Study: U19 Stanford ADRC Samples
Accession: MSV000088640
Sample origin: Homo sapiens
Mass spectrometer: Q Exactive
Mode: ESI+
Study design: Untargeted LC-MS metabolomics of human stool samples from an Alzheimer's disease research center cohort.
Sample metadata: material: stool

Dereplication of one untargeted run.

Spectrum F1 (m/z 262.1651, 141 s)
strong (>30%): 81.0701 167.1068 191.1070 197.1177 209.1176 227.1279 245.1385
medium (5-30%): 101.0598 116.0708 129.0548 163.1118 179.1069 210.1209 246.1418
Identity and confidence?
Ion formula C12H24NO5+; adduct and structure open.
Peaks:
- m/z 81.0701 C6H9+
- m/z 101.0598 C5H9O2+
- m/z 129.0548 C6H9O3+
- m/z 163.1118 C11H15O+
- m/z 167.1068 C10H15O2+
- m/z 179.1069 C11H15O2+
- m/z 191.1070 C12H15O2+
- m/z 197.1177 C11H17O3+
- m/z 209.1176 C12H17O3+
- m/z 227.1279 C12H19O4+
- m/z 245.1385 C12H21O5+

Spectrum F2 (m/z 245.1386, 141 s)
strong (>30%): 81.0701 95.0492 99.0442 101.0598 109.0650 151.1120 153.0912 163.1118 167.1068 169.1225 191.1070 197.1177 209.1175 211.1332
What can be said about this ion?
Level 4: C12H21O5+. Co-elutes with F1, which gives this ion as a fragment: possibly formed in the source.
Peaks:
- m/z 81.0701 C6H9+
- m/z 95.0492 C6H7O+
- m/z 99.0442 C5H7O2+
- m/z 101.0598 C5H9O2+
- m/z 109.0650 C7H9O+
- m/z 151.1120 C10H15O+
- m/z 153.0912 C9H13O2+
- m/z 163.1118 C11H15O+
- m/z 167.1068 C10H15O2+
- m/z 169.1225 C10H17O2+
- m/z 191.1070 C12H15O2+
- m/z 197.1177 C11H17O3+
- m/z 209.1175 C12H17O3+

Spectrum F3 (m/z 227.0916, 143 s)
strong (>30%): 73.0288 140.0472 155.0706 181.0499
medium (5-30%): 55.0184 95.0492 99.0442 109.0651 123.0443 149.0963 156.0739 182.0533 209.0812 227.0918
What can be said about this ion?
C11H15O5+; most likely C11H14O5 as [M+H]+. No structure assigned. Likely class: Organooxygen compounds.
Structure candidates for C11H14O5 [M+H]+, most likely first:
- COc1cc(C(=O)CCO)cc(OC)c1O 0.44
- COc1cc(C(=O)CCO)cc(CO)c1O 0.03
- other 0.53
Peaks:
- m/z 55.0184 C3H3O+
- m/z 73.0288 C3H5O2+
- m/z 95.0492 C6H7O+
- m/z 99.0442 C5H7O2+
- m/z 109.0651 C7H9O+
- m/z 123.0443 C7H7O2+
- m/z 140.0472 C7H8O3+•
- m/z 149.0963 C10H13O+
- m/z 155.0706 C8H11O3+
- m/z 181.0499 C9H9O4+
- m/z 209.0812 C11H13O4+
- m/z 227.0918 precursor

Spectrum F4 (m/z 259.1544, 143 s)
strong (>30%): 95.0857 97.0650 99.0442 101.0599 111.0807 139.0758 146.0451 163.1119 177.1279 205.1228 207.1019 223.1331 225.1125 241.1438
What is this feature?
Ion formula C13H23O5+; adduct and structure open.
Peaks:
- m/z 95.0857 C7H11+
- m/z 97.0650 C6H9O+
- m/z 99.0442 C5H7O2+
- m/z 101.0599 C5H9O2+
- m/z 111.0807 C7H11O+
- m/z 139.0758 C8H11O2+
- m/z 163.1119 C11H15O+
- m/z 177.1279 C12H17O+
- m/z 205.1228 C13H17O2+
- m/z 207.1019 C12H15O3+
- m/z 223.1331 C13H19O3+
- m/z 225.1125 C12H17O4+
- m/z 241.1438 C13H21O4+

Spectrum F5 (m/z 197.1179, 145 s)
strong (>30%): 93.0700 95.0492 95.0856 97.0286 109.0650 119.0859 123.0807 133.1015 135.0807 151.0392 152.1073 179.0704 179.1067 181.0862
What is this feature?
Ion formula C11H17O3+; adduct and structure open.
Peaks:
- m/z 93.0700 C7H9+
- m/z 95.0492 C6H7O+
- m/z 95.0856 C7H11+
- m/z 97.0286 C5H5O2+
- m/z 109.0650 C7H9O+
- m/z 119.0859 C9H11+
- m/z 123.0807 C8H11O+
- m/z 133.1015 C10H13+
- m/z 135.0807 C9H11O+
- m/z 179.1067 C11H15O2+
- m/z 181.0862 C10H13O3+

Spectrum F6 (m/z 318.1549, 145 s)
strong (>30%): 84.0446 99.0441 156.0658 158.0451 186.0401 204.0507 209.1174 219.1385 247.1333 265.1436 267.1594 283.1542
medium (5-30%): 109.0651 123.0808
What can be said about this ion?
Ion formula C14H24NO7+; adduct and structure open.
Peaks:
- m/z 84.0446 C4H6NO+
- m/z 99.0441 C5H7O2+
- m/z 109.0651 C7H9O+
- m/z 123.0808 C8H11O+
- m/z 156.0658 C7H10NO3+
- m/z 158.0451 C6H8NO4+
- m/z 186.0401 C7H8NO5+
- m/z 204.0507 C7H10NO6+
- m/z 209.1174 C12H17O3+

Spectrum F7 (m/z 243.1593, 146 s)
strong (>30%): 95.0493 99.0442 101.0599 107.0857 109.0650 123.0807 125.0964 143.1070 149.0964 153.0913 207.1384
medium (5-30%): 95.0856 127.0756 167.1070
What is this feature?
Ion formula C13H23O4+; adduct and structure open.
Peaks:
- m/z 95.0493 C6H7O+
- m/z 95.0856 C7H11+
- m/z 99.0442 C5H7O2+
- m/z 101.0599 C5H9O2+
- m/z 107.0857 C8H11+
- m/z 109.0650 C7H9O+
- m/z 123.0807 C8H11O+
- m/z 125.0964 C8H13O+
- m/z 127.0756 C7H11O2+
- m/z 143.1070 C8H15O2+
- m/z 149.0964 C10H13O+
- m/z 153.0913 C9H13O2+
- m/z 167.1070 C10H15O2+
- m/z 207.1384 C13H19O2+

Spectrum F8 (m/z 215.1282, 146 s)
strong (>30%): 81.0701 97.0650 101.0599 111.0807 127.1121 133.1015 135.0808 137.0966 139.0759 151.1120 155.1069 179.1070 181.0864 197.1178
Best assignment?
Ion formula C11H19O4+; adduct and structure open.
Peaks:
- m/z 81.0701 C6H9+
- m/z 97.0650 C6H9O+
- m/z 101.0599 C5H9O2+
- m/z 111.0807 C7H11O+
- m/z 127.1121 C8H15O+
- m/z 133.1015 C10H13+
- m/z 135.0808 C9H11O+
- m/z 137.0966 C9H13O+
- m/z 139.0759 C8H11O2+
- m/z 151.1120 C10H15O+
- m/z 155.1069 C9H15O2+
- m/z 179.1070 C11H15O2+
- m/z 181.0864 C10H13O3+
- m/z 197.1178 C11H17O3+

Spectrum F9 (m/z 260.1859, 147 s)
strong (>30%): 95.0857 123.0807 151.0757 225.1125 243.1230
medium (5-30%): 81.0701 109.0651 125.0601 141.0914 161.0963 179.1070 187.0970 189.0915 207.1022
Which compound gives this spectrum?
C13H26NO4+; most likely C13H22O4 as [M+NH4]+. No structure assigned.
Peaks:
- m/z 81.0701 C6H9+
- m/z 95.0857 C7H11+
- m/z 109.0651 C7H9O+
- m/z 123.0807 C8H11O+
- m/z 125.0601 C7H9O2+
- m/z 141.0914 C8H13O2+
- m/z 161.0963 C11H13O+
- m/z 179.1070 C11H15O2+
- m/z 187.0970 C9H15O4+

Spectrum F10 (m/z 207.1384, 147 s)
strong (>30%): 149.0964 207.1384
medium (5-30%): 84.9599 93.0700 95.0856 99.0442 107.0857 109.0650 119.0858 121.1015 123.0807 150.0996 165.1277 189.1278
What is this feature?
Ion formula C13H19O2+; adduct and structure open.
Peaks:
- m/z 93.0700 C7H9+
- m/z 95.0856 C7H11+
- m/z 99.0442 C5H7O2+
- m/z 107.0857 C8H11+
- m/z 109.0650 C7H9O+
- m/z 119.0858 C9H11+
- m/z 121.1015 C9H13+
- m/z 123.0807 C8H11O+
- m/z 149.0964 C10H13O+
- m/z 165.1277 C11H17O+
- m/z 189.1278 C13H17O+
- m/z 207.1384 precursor

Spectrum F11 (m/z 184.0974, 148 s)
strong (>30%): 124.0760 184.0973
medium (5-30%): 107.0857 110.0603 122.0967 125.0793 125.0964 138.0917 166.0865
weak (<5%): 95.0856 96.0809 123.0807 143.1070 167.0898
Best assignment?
C9H14NO3+; most likely C9H13NO3 as [M+H]+. No structure assigned.
Structure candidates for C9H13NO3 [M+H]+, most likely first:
- CC1(C)OC(=O)C2C(=O)NCCC21 0.07
- O=C(O)CC12CCCN1C(=O)CC2 (in silico) 0.04
- other 0.89
Peaks:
- m/z 96.0809 C6H10N+
- m/z 107.0857 C8H11+
- m/z 110.0603 C6H8NO+
- m/z 122.0967 C8H12N+
- m/z 124.0760 C7H10NO+
- m/z 125.0964 C8H13O+
- m/z 138.0917 C8H12NO+
- m/z 166.0865 C9H12NO2+
- m/z 184.0973 precursor

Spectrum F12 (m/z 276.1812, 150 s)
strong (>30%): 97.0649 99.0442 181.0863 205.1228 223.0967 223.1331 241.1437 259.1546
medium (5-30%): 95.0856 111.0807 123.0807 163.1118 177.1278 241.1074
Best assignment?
C13H26NO5+; most likely C13H22O5 as [M+NH4]+. No structure assigned.
Peaks:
- m/z 95.0856 C7H11+
- m/z 97.0649 C6H9O+
- m/z 99.0442 C5H7O2+
- m/z 111.0807 C7H11O+
- m/z 123.0807 C8H11O+
- m/z 163.1118 C11H15O+
- m/z 177.1278 C12H17O+
- m/z 181.0863 C10H13O3+
- m/z 205.1228 C13H17O2+
- m/z 223.1331 C13H19O3+
- m/z 241.1437 C13H21O4+
- m/z 259.1546 C13H23O5+

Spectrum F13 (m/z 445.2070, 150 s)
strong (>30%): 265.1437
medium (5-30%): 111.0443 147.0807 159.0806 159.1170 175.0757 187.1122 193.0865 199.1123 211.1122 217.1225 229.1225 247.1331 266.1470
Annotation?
Level 2: C21H32O10 | [M+H]+ | CC(C=CC1(O)C2(C)COC1(C)CC(OC1OC(CO)C(O)C(O)C1O)C2)=CC(=O)O Isomers are not excluded. Compound class: Lipids and lipid-like molecules > Prenol lipids.
Peaks:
- m/z 111.0443 C6H7O2+
- m/z 147.0807 C10H11O+
- m/z 159.0806 C11H11O+
- m/z 159.1170 C12H15+
- m/z 175.0757 C11H11O2+
- m/z 187.1122 C13H15O+
- m/z 193.0865 C11H13O3+
- m/z 199.1123 C14H15O+
- m/z 211.1122 C15H15O+
- m/z 217.1225 C14H17O2+
- m/z 229.1225 C15H17O2+
- m/z 247.1331 C15H19O3+
- m/z 265.1437 C15H21O4+

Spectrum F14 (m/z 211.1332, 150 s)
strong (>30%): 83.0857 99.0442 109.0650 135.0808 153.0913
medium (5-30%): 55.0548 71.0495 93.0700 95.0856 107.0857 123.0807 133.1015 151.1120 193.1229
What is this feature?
Ion formula C12H19O3+; adduct and structure open.
Peaks:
- m/z 55.0548 C4H7+
- m/z 71.0495 C4H7O+
- m/z 83.0857 C6H11+
- m/z 93.0700 C7H9+
- m/z 95.0856 C7H11+
- m/z 99.0442 C5H7O2+
- m/z 107.0857 C8H11+
- m/z 109.0650 C7H9O+
- m/z 123.0807 C8H11O+
- m/z 133.1015 C10H13+
- m/z 135.0808 C9H11O+
- m/z 151.1120 C10H15O+
- m/z 153.0913 C9H13O2+
- m/z 193.1229 C12H17O2+

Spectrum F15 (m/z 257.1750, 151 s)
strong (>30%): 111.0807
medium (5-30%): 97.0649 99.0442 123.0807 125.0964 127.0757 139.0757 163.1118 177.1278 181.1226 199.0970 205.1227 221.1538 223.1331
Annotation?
Ion formula C14H25O4+; adduct and structure open.
Peaks:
- m/z 97.0649 C6H9O+
- m/z 99.0442 C5H7O2+
- m/z 111.0807 C7H11O+
- m/z 123.0807 C8H11O+
- m/z 125.0964 C8H13O+
- m/z 127.0757 C7H11O2+
- m/z 139.0757 C8H11O2+
- m/z 163.1118 C11H15O+
- m/z 177.1278 C12H17O+
- m/z 181.1226 C11H17O2+
- m/z 199.0970 C10H15O4+
- m/z 205.1227 C13H17O2+
- m/z 221.1538 C14H21O2+
- m/z 223.1331 C13H19O3+

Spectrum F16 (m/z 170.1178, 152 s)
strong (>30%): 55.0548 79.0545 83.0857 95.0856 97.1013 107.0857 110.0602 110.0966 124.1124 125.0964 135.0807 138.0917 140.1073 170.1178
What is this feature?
Ion formula C9H16NO2+; adduct and structure open.
Peaks:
- m/z 55.0548 C4H7+
- m/z 79.0545 C6H7+
- m/z 83.0857 C6H11+
- m/z 95.0856 C7H11+
- m/z 97.1013 C7H13+
- m/z 107.0857 C8H11+
- m/z 110.0602 C6H8NO+
- m/z 110.0966 C7H12N+
- m/z 124.1124 C8H14N+
- m/z 125.0964 C8H13O+
- m/z 135.0807 C9H11O+
- m/z 138.0917 C8H12NO+
- m/z 140.1073 C8H14NO+
- m/z 170.1178 precursor

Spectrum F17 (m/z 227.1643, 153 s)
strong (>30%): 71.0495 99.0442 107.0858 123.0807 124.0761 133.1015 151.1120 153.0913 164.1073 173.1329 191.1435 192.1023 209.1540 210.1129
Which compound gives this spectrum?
Ion formula C13H23O3+; adduct and structure open.
Peaks:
- m/z 71.0495 C4H7O+
- m/z 99.0442 C5H7O2+
- m/z 107.0858 C8H11+
- m/z 123.0807 C8H11O+
- m/z 133.1015 C10H13+
- m/z 151.1120 C10H15O+
- m/z 153.0913 C9H13O2+
- m/z 173.1329 C13H17+
- m/z 191.1435 C13H19O+
- m/z 209.1540 C13H21O2+

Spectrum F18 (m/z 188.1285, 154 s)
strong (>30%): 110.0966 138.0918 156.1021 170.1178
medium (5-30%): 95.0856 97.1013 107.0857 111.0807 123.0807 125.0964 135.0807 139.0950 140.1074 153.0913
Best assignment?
C9H18NO3+; most likely C9H17NO3 as [M+H]+. No structure assigned.
Peaks:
- m/z 95.0856 C7H11+
- m/z 97.1013 C7H13+
- m/z 107.0857 C8H11+
- m/z 110.0966 C7H12N+
- m/z 111.0807 C7H11O+
- m/z 123.0807 C8H11O+
- m/z 125.0964 C8H13O+
- m/z 135.0807 C9H11O+
- m/z 138.0918 C8H12NO+
- m/z 140.1074 C8H14NO+
- m/z 153.0913 C9H13O2+
- m/z 156.1021 C8H14NO2+
- m/z 170.1178 C9H16NO2+

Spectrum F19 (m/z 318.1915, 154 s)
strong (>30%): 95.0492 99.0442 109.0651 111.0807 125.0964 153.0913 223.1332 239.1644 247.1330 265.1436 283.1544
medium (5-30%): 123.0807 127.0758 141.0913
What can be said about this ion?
Ion formula C15H28NO6+; adduct and structure open.
Peaks:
- m/z 95.0492 C6H7O+
- m/z 99.0442 C5H7O2+
- m/z 109.0651 C7H9O+
- m/z 111.0807 C7H11O+
- m/z 123.0807 C8H11O+
- m/z 125.0964 C8H13O+
- m/z 127.0758 C7H11O2+
- m/z 141.0913 C8H13O2+
- m/z 153.0913 C9H13O2+
- m/z 223.1332 C13H19O3+
- m/z 239.1644 C14H23O3+
- m/z 247.1330 C15H19O3+
- m/z 265.1436 C15H21O4+
- m/z 283.1544 C15H23O5+

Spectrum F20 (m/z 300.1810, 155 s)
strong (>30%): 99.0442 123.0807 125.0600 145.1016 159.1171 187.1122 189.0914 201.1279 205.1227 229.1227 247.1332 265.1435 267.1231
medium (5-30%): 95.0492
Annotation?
C15H26NO5+; most likely C15H22O5 as [M+NH4]+. No structure assigned.
Peaks:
- m/z 95.0492 C6H7O+
- m/z 99.0442 C5H7O2+
- m/z 123.0807 C8H11O+
- m/z 125.0600 C7H9O2+
- m/z 145.1016 C11H13+
- m/z 159.1171 C12H15+
- m/z 187.1122 C13H15O+
- m/z 189.0914 C12H13O2+
- m/z 201.1279 C14H17O+
- m/z 205.1227 C13H17O2+
- m/z 229.1227 C15H17O2+
- m/z 247.1332 C15H19O3+
- m/z 265.1435 C15H21O4+

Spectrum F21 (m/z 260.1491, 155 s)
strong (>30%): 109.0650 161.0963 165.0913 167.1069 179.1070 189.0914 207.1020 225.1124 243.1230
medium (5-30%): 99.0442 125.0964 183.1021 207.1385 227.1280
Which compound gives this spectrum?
C12H22NO5+; most likely C12H18O5 as [M+NH4]+. No structure assigned.
Peaks:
- m/z 99.0442 C5H7O2+
- m/z 109.0650 C7H9O+
- m/z 125.0964 C8H13O+
- m/z 161.0963 C11H13O+
- m/z 165.0913 C10H13O2+
- m/z 167.1069 C10H15O2+
- m/z 179.1070 C11H15O2+
- m/z 183.1021 C10H15O3+
- m/z 189.0914 C12H13O2+
- m/z 207.1020 C12H15O3+
- m/z 225.1124 C12H17O4+
- m/z 243.1230 C12H19O5+

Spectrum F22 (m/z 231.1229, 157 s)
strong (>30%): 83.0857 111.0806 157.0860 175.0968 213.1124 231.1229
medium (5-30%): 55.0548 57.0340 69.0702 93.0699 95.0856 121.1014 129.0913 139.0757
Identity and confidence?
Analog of Suberyl glycine (O=C(O)CCCCCCC(=O)NCC(=O)O); mass difference -0.9952, +CH -N. Ion C11H19O5+, neutral C11H18O5. The scaffold is a hypothesis.
Peaks:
- m/z 55.0548 C4H7+
- m/z 69.0702 C5H9+
- m/z 83.0857 C6H11+
- m/z 93.0699 C7H9+
- m/z 95.0856 C7H11+
- m/z 111.0806 C7H11O+
- m/z 129.0913 C7H13O2+
- m/z 139.0757 C8H11O2+
- m/z 157.0860 C8H13O3+
- m/z 175.0968 C8H15O4+
- m/z 213.1124 C11H17O4+
- m/z 231.1229 precursor

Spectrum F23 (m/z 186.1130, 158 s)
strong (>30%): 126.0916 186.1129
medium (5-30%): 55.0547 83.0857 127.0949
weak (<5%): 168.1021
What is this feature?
Ion formula C9H16NO3+; adduct and structure open.
Peaks:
- m/z 55.0547 C4H7+
- m/z 83.0857 C6H11+
- m/z 126.0916 C7H12NO+
- m/z 186.1129 precursor

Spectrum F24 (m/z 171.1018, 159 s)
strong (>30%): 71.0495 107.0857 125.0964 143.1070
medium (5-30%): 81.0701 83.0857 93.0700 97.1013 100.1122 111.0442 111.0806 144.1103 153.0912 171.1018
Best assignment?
Ion formula C9H15O3+; adduct and structure open.
Peaks:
- m/z 71.0495 C4H7O+
- m/z 81.0701 C6H9+
- m/z 83.0857 C6H11+
- m/z 93.0700 C7H9+
- m/z 97.1013 C7H13+
- m/z 107.0857 C8H11+
- m/z 111.0442 C6H7O2+
- m/z 111.0806 C7H11O+
- m/z 125.0964 C8H13O+
- m/z 143.1070 C8H15O2+
- m/z 153.0912 C9H13O2+
- m/z 171.1018 precursor

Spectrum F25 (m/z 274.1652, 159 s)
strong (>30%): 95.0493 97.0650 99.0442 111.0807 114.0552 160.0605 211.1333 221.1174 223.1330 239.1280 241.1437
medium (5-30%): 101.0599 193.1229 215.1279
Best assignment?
Ion formula C13H24NO5+; adduct and structure open.
Peaks:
- m/z 95.0493 C6H7O+
- m/z 97.0650 C6H9O+
- m/z 99.0442 C5H7O2+
- m/z 101.0599 C5H9O2+
- m/z 111.0807 C7H11O+
- m/z 160.0605 C6H10NO4+
- m/z 193.1229 C12H17O2+
- m/z 211.1333 C12H19O3+
- m/z 215.1279 C11H19O4+
- m/z 221.1174 C13H17O3+
- m/z 239.1280 C13H19O4+

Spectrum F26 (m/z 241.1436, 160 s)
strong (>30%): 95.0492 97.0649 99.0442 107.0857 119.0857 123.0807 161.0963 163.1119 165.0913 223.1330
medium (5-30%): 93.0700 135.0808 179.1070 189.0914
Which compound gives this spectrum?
Ion formula C13H21O4+; adduct and structure open.
Peaks:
- m/z 93.0700 C7H9+
- m/z 95.0492 C6H7O+
- m/z 97.0649 C6H9O+
- m/z 99.0442 C5H7O2+
- m/z 107.0857 C8H11+
- m/z 119.0857 C9H11+
- m/z 123.0807 C8H11O+
- m/z 135.0808 C9H11O+
- m/z 161.0963 C11H13O+
- m/z 163.1119 C11H15O+
- m/z 165.0913 C10H13O2+
- m/z 179.1070 C11H15O2+
- m/z 189.0914 C12H13O2+
- m/z 223.1330 C13H19O3+

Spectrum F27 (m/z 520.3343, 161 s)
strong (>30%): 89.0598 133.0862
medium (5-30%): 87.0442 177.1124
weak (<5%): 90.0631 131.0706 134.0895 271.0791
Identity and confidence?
[M+NH4]+, C22H46O12, OCCOCCOCCOCCOCCOCCOCCOCCOCCOCCOCCO, undecaethylene glycol [level 2]. Belongs to Organooxygen compounds.
Peaks:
- m/z 87.0442 C4H7O2+
- m/z 89.0598 C4H9O2+
- m/z 131.0706 C6H11O3+
- m/z 133.0862 C6H13O3+
- m/z 177.1124 C8H17O4+

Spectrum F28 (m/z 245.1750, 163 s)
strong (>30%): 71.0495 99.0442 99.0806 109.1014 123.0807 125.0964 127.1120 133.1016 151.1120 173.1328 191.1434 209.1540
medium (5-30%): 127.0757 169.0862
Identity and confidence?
C13H25O4+; most likely C13H24O4 as [M+H]+. No structure assigned.
Peaks:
- m/z 71.0495 C4H7O+
- m/z 99.0442 C5H7O2+
- m/z 99.0806 C6H11O+
- m/z 109.1014 C8H13+
- m/z 123.0807 C8H11O+
- m/z 125.0964 C8H13O+
- m/z 127.0757 C7H11O2+
- m/z 127.1120 C8H15O+
- m/z 133.1016 C10H13+
- m/z 151.1120 C10H15O+
- m/z 173.1328 C13H17+
- m/z 191.1434 C13H19O+
- m/z 209.1540 C13H21O2+

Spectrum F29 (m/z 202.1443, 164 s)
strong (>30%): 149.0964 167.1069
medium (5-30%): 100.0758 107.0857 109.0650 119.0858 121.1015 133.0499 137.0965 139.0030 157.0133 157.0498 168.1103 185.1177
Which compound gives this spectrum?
C10H20NO3+; most likely C10H16O3 as [M+NH4]+. No structure assigned. Likely class: Lactones.
Structure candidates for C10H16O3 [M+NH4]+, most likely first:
- CC(=O)CCCCC1CCC(=O)O1 (in silico) 0.17
- CC(=O)CCC1CC(=O)OC1(C)C 0.03
- 6,6-dimethyl-5-(2-oxopropyl)oxan-2-one, CC(=O)CC1CCC(=O)OC1(C)C 0.03
- other 0.77
Peaks:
- m/z 107.0857 C8H11+
- m/z 109.0650 C7H9O+
- m/z 119.0858 C9H11+
- m/z 121.1015 C9H13+
- m/z 137.0965 C9H13O+
- m/z 149.0964 C10H13O+
- m/z 167.1069 C10H15O2+
- m/z 185.1177 C10H17O3+

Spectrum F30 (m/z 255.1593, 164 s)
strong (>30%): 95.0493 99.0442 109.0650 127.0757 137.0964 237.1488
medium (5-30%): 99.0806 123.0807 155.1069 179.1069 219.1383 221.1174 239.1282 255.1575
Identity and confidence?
Ion formula C14H23O4+; adduct and structure open.
Peaks:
- m/z 95.0493 C6H7O+
- m/z 99.0442 C5H7O2+
- m/z 99.0806 C6H11O+
- m/z 109.0650 C7H9O+
- m/z 123.0807 C8H11O+
- m/z 127.0757 C7H11O2+
- m/z 137.0964 C9H13O+
- m/z 155.1069 C9H15O2+
- m/z 179.1069 C11H15O2+
- m/z 219.1383 C14H19O2+
- m/z 221.1174 C13H17O3+
- m/z 237.1488 C14H21O3+
- m/z 239.1282 C13H19O4+
- m/z 255.1575 precursor

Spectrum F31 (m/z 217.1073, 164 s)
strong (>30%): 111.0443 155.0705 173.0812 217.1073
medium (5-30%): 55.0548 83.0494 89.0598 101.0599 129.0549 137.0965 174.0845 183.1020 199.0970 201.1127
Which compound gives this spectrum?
Ion formula C10H17O5+; adduct and structure open.
Peaks:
- m/z 55.0548 C4H7+
- m/z 83.0494 C5H7O+
- m/z 89.0598 C4H9O2+
- m/z 101.0599 C5H9O2+
- m/z 111.0443 C6H7O2+
- m/z 129.0549 C6H9O3+
- m/z 137.0965 C9H13O+
- m/z 155.0705 C8H11O3+
- m/z 173.0812 C8H13O4+
- m/z 199.0970 C10H15O4+
- m/z 217.1073 precursor

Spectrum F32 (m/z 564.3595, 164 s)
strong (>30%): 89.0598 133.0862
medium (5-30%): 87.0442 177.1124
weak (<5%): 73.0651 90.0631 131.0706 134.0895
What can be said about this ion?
[M+NH4]+, C24H50O13, OCCOCCOCCOCCOCCOCCOCCOCCOCCOCCOCCOCCO, dodecaethylene glycol [level 2]. Compound class: Organooxygen compounds.
Peaks:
- m/z 73.0651 C4H9O+
- m/z 87.0442 C4H7O2+
- m/z 89.0598 C4H9O2+
- m/z 131.0706 C6H11O3+
- m/z 133.0862 C6H13O3+
- m/z 177.1124 C8H17O4+

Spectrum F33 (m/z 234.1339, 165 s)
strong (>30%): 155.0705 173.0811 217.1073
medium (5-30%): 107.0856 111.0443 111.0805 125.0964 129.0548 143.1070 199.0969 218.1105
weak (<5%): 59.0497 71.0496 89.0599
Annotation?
Ion formula C10H20NO5+; adduct and structure open.
Peaks:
- m/z 59.0497 C3H7O+
- m/z 71.0496 C4H7O+
- m/z 89.0599 C4H9O2+
- m/z 107.0856 C8H11+
- m/z 111.0443 C6H7O2+
- m/z 111.0805 C7H11O+
- m/z 125.0964 C8H13O+
- m/z 129.0548 C6H9O3+
- m/z 143.1070 C8H15O2+
- m/z 155.0705 C8H11O3+
- m/z 173.0811 C8H13O4+
- m/z 199.0969 C10H15O4+
- m/z 217.1073 C10H17O5+
